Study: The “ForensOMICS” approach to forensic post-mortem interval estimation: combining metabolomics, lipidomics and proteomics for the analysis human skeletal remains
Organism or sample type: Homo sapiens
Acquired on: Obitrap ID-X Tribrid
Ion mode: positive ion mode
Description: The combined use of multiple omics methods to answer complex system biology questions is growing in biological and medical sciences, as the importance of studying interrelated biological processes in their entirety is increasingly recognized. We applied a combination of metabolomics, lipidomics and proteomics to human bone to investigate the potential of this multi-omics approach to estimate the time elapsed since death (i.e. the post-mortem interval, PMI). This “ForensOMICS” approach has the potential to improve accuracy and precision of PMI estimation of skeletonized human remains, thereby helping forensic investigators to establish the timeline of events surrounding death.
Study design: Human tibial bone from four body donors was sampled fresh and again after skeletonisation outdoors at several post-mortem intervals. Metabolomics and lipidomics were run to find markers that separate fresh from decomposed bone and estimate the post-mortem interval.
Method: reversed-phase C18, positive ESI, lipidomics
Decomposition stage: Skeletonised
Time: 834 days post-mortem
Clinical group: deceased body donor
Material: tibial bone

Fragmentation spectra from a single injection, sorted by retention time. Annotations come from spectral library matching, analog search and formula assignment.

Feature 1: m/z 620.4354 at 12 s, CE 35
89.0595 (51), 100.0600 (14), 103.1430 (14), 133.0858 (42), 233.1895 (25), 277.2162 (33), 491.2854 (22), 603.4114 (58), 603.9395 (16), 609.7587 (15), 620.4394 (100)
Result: Likely formula C32H58O10 ([M+NH4]+, ion C32H62NO10+).
Possible structures for C32H58O10 [M+NH4]+ (probability): 0.35 Igepal CA, CC(C)(C)CC(C)(C)c1ccc(OCCOCCOCCOCCOCCOCCOCCOCCOCCO)cc1; 0.17 CCCCCCCCc1ccc(OCCOCCOCCOCCOCCOCCOCCOCCOCCO)cc1; 0.03 CCCCCCCCc1ccccc1OCCOCCOCCOCCOCCOCCOCCOCCOCCO; 0.45 something else
Assigned peaks: 620.4394 precursor; 603.4114 C32H59O10+ (NH3 lost); 491.2854 C24H43O10+ (C8H19N lost); 277.2162 C18H29O2+; 233.1895 C16H25O+; 89.0595 C4H9O2+

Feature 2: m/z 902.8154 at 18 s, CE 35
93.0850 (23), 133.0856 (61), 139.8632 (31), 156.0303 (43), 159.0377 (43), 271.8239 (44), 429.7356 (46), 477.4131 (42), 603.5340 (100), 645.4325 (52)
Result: triacylglycerol; TG 54:3; C57H104O6; [M+NH4]+.
Assigned peaks: 603.5340 C39H71O4+; 477.4131 C27H57O6+

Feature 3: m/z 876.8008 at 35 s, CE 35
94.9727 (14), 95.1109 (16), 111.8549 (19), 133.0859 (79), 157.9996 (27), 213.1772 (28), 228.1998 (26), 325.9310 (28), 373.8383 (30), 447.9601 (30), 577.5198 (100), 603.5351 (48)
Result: Best ion formula, uncertain: C55H106NO6+.
Assigned peaks: 603.5351 C39H71O4+; 577.5198 C37H69O4+

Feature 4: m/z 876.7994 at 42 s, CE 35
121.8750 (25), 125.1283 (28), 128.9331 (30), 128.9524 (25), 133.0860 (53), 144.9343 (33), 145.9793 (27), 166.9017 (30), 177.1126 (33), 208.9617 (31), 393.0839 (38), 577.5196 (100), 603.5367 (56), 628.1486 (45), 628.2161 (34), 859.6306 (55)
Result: triacylglycerol; TG 52:2; C55H102O6; [M+NH4]+.
Assigned peaks: 577.5196 C37H69O4+

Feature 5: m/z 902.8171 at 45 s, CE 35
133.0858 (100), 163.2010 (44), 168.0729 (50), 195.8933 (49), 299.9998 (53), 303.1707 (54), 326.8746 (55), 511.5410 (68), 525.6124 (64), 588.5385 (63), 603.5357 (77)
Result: Lipid: TG 54:3 (C57H104O6, [M+NH4]+).
Assigned peaks: 603.5357 C39H71O4+

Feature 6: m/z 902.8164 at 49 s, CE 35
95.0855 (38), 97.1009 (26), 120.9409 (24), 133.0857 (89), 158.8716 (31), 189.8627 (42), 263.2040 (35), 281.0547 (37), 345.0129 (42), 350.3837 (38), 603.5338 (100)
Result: Best ion formula, uncertain: C57H108NO6+.
Assigned peaks: 603.5338 C39H71O4+; 97.1009 C7H13+; 95.0855 C7H11+

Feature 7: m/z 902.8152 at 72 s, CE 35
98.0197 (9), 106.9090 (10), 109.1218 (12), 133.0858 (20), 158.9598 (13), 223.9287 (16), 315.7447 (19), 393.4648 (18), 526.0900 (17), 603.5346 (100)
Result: triacylglycerol; TG 54:3; C57H104O6; [M+NH4]+.
Assigned peaks: 603.5346 C39H71O4+

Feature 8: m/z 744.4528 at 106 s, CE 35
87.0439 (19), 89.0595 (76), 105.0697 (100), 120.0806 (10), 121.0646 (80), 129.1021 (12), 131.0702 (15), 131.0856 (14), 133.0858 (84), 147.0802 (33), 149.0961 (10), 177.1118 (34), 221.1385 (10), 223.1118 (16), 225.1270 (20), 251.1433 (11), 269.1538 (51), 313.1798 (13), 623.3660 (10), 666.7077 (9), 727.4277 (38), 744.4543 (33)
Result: Best ion formula, uncertain: C38H66NO13+.
Assigned peaks: 744.4543 precursor; 727.4277 C38H63O13+ (NH3 lost); 623.3660 C33H53NO10+•; 313.1798 C20H25O3+; 269.1538 C18H21O2+; 251.1433 C18H19O+; 225.1270 C16H17O+; 223.1118 C16H15O+; 221.1385 C10H21O5+; 177.1118 C8H17O4+; 149.0961 C10H13O+; 147.0802 C10H11O+; 131.0856 C10H11+; 131.0702 C6H11O3+; 121.0646 C8H9O+; 105.0697 C8H9+; 89.0595 C4H9O2+; 87.0439 C4H7O2+

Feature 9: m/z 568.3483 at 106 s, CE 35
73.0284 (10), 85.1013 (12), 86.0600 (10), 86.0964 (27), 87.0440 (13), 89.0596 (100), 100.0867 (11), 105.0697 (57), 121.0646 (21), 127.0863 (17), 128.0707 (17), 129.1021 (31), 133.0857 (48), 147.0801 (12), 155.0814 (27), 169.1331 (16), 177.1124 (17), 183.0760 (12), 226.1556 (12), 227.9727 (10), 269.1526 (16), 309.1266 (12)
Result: The ion is C30H50NO9+.
Assigned peaks: 309.1266 C23H17O+; 269.1526 C18H21O2+; 177.1124 C8H17O4+; 147.0801 C10H11O+; 121.0646 C8H9O+; 105.0697 C8H9+; 89.0596 C4H9O2+; 87.0440 C4H7O2+; 85.1013 C6H13+; 73.0284 C3H5O2+

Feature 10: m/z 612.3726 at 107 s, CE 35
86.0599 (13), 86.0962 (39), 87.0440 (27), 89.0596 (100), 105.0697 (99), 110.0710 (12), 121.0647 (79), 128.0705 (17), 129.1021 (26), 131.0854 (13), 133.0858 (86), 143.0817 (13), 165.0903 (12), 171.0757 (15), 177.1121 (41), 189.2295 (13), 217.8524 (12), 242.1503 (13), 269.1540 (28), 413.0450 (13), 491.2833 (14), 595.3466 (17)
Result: The ion is C32H54NO10+.
Assigned peaks: 595.3466 C32H51O10+ (NH3 lost); 491.2833 C24H43O10+ (C8H11N lost); 269.1540 C18H21O2+; 177.1121 C8H17O4+; 165.0903 C10H13O2+; 131.0854 C10H11+; 121.0647 C8H9O+; 105.0697 C8H9+; 89.0596 C4H9O2+; 87.0440 C4H7O2+

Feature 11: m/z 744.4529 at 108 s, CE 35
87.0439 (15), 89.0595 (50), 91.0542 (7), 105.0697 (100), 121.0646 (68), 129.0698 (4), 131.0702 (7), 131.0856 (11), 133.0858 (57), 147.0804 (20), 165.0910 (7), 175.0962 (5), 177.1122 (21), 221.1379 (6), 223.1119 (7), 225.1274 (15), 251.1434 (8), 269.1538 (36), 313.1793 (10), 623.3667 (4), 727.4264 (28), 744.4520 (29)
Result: Likely formula C38H62O13 ([M+NH4]+, ion C38H66NO13+).
Assigned peaks: 744.4520 precursor; 727.4264 C38H63O13+ (NH3 lost); 313.1793 C20H25O3+; 269.1538 C18H21O2+; 251.1434 C18H19O+; 225.1274 C16H17O+; 223.1119 C16H15O+; 221.1379 C10H21O5+; 177.1122 C8H17O4+; 175.0962 C8H15O4+; 165.0910 C10H13O2+; 147.0804 C10H11O+; 131.0856 C10H11+; 131.0702 C6H11O3+; 129.0698 C10H9+; 121.0646 C8H9O+; 105.0697 C8H9+; 91.0542 C7H7+; 89.0595 C4H9O2+; 87.0439 C4H7O2+

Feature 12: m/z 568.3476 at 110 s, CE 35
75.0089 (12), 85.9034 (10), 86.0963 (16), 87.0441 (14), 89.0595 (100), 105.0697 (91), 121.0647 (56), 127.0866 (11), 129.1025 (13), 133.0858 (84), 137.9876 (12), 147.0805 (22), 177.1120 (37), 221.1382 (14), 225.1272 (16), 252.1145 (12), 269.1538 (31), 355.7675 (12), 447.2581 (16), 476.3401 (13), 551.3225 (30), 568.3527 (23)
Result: The ion is C30H50NO9+.
Assigned peaks: 568.3527 precursor; 551.3225 C30H47O9+ (NH3 lost); 447.2581 C22H39O9+ (C8H11N lost); 269.1538 C18H21O2+; 252.1145 C17H16O2+•; 225.1272 C16H17O+; 221.1382 C10H21O5+; 177.1120 C8H17O4+; 147.0805 C10H11O+; 121.0647 C8H9O+; 105.0697 C8H9+; 89.0595 C4H9O2+; 87.0441 C4H7O2+

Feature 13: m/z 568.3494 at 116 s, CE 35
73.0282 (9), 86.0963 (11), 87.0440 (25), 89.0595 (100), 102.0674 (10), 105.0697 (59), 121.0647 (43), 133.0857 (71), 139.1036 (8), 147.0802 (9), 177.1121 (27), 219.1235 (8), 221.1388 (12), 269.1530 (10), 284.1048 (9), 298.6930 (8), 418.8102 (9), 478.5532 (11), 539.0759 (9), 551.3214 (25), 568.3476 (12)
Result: Likely formula C30H46O9 ([M+NH4]+, ion C30H50NO9+).
Possible structures for C30H46O9 [M+NH4]+ (probability): 0.17 CC(c1ccccc1)c1ccc(OCCOCCOCCOCCOCCOCCOCCOCCO)cc1 (in silico); 0.83 something else
Assigned peaks: 568.3476 precursor; 551.3214 C30H47O9+ (NH3 lost); 269.1530 C18H21O2+; 221.1388 C10H21O5+; 177.1121 C8H17O4+; 147.0802 C10H11O+; 121.0647 C8H9O+; 105.0697 C8H9+; 89.0595 C4H9O2+; 87.0440 C4H7O2+; 73.0282 C3H5O2+

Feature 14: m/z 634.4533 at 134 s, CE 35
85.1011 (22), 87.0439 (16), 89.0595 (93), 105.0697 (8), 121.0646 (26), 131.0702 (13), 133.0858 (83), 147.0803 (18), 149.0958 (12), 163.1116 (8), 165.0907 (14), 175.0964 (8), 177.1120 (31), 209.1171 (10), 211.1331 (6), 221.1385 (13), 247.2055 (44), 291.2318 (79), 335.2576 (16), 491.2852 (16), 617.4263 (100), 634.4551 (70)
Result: [M+NH4]+ of C33H60O10. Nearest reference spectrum Nonoxynol-9, O(CCOCCOCCOCCOCCO)CCOCCOCCOCCOc1ccc(CCCCCCCCC)cc1; the fit is partial, so an isomer is as likely. Class: Benzenoids / Phenol ethers.
Assigned peaks: 634.4551 precursor; 617.4263 C33H61O10+ (NH3 lost); 491.2852 C24H43O10+ (C9H21N lost); 335.2576 C21H35O3+; 291.2318 C19H31O2+; 247.2055 C17H27O+; 221.1385 C10H21O5+; 211.1331 C12H19O3+; 209.1171 C12H17O3+; 177.1120 C8H17O4+; 175.0964 C8H15O4+; 165.0907 C10H13O2+; 163.1116 C11H15O+; 149.0958 C10H13O+; 147.0803 C10H11O+; 131.0702 C6H11O3+; 121.0646 C8H9O+; 89.0595 C4H9O2+; 87.0439 C4H7O2+; 85.1011 C6H13+

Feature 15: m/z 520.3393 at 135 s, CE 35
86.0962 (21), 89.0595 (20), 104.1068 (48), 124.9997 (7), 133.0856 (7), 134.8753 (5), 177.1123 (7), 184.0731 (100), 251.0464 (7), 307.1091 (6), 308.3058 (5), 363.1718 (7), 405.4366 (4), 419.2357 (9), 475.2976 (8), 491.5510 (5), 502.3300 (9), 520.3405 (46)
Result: Likely formula C26H50NO7P ([M+H]+, ion C26H51NO7P+).
Assigned peaks: 520.3405 precursor; 502.3300 C26H49NO6P+ (H2O lost); 251.0464 C12H12O4P+; 184.0731 C5H15NO4P+; 124.9997 C2H6O4P+; 104.1068 C5H14NO+; 86.0962 C5H12N+

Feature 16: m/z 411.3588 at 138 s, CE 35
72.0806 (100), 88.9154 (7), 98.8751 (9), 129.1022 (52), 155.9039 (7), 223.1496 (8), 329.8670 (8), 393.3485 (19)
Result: C24H47N2O3+ fits the precursor and fragments; [M+H]+ of C24H46N2O3. Structure not assigned.
Assigned peaks: 393.3485 C24H45N2O2+ (H2O lost); 129.1022 C6H13N2O+; 72.0806 C4H10N+

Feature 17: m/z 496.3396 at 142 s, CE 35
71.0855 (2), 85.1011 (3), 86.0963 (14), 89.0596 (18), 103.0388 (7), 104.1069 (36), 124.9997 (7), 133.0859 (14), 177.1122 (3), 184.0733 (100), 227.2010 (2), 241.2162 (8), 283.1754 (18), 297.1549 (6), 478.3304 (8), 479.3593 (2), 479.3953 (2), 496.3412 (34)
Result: Fragments are those of a lysophosphatidylcholine. Mass fits LPC 16:0, C24H50NO7P, as [M+H]+. The spectrum gives chain length, not branching or attachment site.
Assigned peaks: 496.3412 precursor; 478.3304 C24H49NO6P+ (H2O lost); 241.2162 C15H29O2+; 184.0733 C5H15NO4P+; 124.9997 C2H6O4P+; 104.1069 C5H14NO+; 103.0388 C4H7O3+; 86.0963 C5H12N+

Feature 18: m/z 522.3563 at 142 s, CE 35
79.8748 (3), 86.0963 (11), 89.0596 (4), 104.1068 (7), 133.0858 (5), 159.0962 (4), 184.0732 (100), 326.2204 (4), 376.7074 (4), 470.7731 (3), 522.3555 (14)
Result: The ion is C26H53NO7P+. Likely class: Glycerophospholipids.
Assigned peaks: 522.3555 precursor; 184.0732 C5H15NO4P+; 104.1068 C5H14NO+; 86.0963 C5H12N+

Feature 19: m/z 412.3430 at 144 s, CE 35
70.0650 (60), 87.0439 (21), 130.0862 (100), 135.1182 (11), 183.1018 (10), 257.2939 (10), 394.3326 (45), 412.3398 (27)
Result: Best ion formula, uncertain: C24H46NO4+.
Assigned peaks: 412.3398 precursor; 394.3326 C24H44NO3+ (H2O lost); 183.1018 C10H15O3+; 130.0862 C6H12NO2+; 87.0439 C4H7O2+; 70.0650 C4H8N+

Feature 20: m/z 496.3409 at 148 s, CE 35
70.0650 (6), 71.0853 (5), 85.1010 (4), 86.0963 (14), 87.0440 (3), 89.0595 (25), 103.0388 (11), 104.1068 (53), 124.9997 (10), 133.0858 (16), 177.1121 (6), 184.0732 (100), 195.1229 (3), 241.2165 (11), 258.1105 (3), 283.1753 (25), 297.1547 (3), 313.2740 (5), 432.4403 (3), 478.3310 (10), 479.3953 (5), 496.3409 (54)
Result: C24H50NO7P, [M+H]+: LPC 16:0 or an isomer (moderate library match). Branching and the place of the chain on the backbone are not determined. (lysophosphatidylcholine).
Assigned peaks: 496.3409 precursor; 313.2740 C19H37O3+ (C5H14NO4P lost); 258.1105 C8H21NO6P+; 184.0732 C5H15NO4P+; 124.9997 C2H6O4P+; 104.1068 C5H14NO+; 86.0963 C5H12N+

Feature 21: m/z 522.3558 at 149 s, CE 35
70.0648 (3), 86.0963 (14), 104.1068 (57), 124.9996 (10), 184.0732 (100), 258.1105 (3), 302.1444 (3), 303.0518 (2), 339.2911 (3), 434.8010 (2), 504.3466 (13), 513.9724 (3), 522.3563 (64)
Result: Fragments are those of a lysophosphatidylcholine. Mass fits LPC 18:1, C26H52NO7P, as [M+H]+. Double-bond position and branching are not determined.
Assigned peaks: 522.3563 precursor; 184.0732 C5H15NO4P+; 124.9996 C2H6O4P+; 104.1068 C5H14NO+; 86.0963 C5H12N+

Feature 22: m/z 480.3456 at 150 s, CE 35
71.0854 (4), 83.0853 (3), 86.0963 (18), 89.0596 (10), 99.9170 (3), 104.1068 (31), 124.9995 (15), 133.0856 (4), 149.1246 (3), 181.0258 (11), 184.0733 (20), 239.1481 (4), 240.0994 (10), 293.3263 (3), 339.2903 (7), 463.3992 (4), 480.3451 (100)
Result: Likely formula C24H50NO6P ([M+H]+, ion C24H51NO6P+). Likely class: Glycerophospholipids.
Assigned peaks: 480.3451 precursor; 339.2903 C21H39O3+ (C3H12NO3P lost); 240.0994 C8H19NO5P+; 184.0733 C5H15NO4P+; 181.0258 C5H10O5P+; 124.9995 C2H6O4P+; 104.1068 C5H14NO+; 86.0963 C5H12N+; 83.0853 C6H11+; 71.0854 C5H11+

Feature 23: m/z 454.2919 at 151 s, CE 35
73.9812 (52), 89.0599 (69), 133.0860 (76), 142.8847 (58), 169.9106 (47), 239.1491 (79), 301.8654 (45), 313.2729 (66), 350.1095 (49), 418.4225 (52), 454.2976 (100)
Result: [M+H]+ of LPE 16:0, C21H44NO7P (rule-based lipid annotation).
Assigned peaks: 454.2976 precursor; 313.2729 C19H37O3+ (C2H8NO4P lost); 89.0599 C4H9O2+

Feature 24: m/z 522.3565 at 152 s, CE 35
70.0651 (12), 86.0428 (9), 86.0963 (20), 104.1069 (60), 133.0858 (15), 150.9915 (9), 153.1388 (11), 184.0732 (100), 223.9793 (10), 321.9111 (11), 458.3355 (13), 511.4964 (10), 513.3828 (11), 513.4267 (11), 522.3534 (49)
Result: Level 3: LPC 18:1 | C26H52NO7P | [M+H]+.
Assigned peaks: 522.3534 precursor; 184.0732 C5H15NO4P+; 104.1069 C5H14NO+; 86.0963 C5H12N+; 70.0651 C4H8N+

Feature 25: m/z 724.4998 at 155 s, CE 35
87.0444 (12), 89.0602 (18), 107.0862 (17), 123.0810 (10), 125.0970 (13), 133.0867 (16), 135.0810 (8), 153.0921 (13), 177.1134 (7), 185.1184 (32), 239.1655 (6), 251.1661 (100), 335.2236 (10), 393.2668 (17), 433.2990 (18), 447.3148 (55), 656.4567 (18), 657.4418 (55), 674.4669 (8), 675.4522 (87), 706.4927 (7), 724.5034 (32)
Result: The ion is C40H70NO10+. Another ion of the same compound would help confirm this.
Assigned peaks: 724.5034 precursor; 657.4418 C35H63NO10+•; 393.2668 C26H35NO2+•; 335.2236 C23H29NO+•; 251.1661 C18H21N+•; 135.0810 C9H11O+; 123.0810 C8H11O+; 107.0862 C8H11+; 87.0444 C4H7O2+
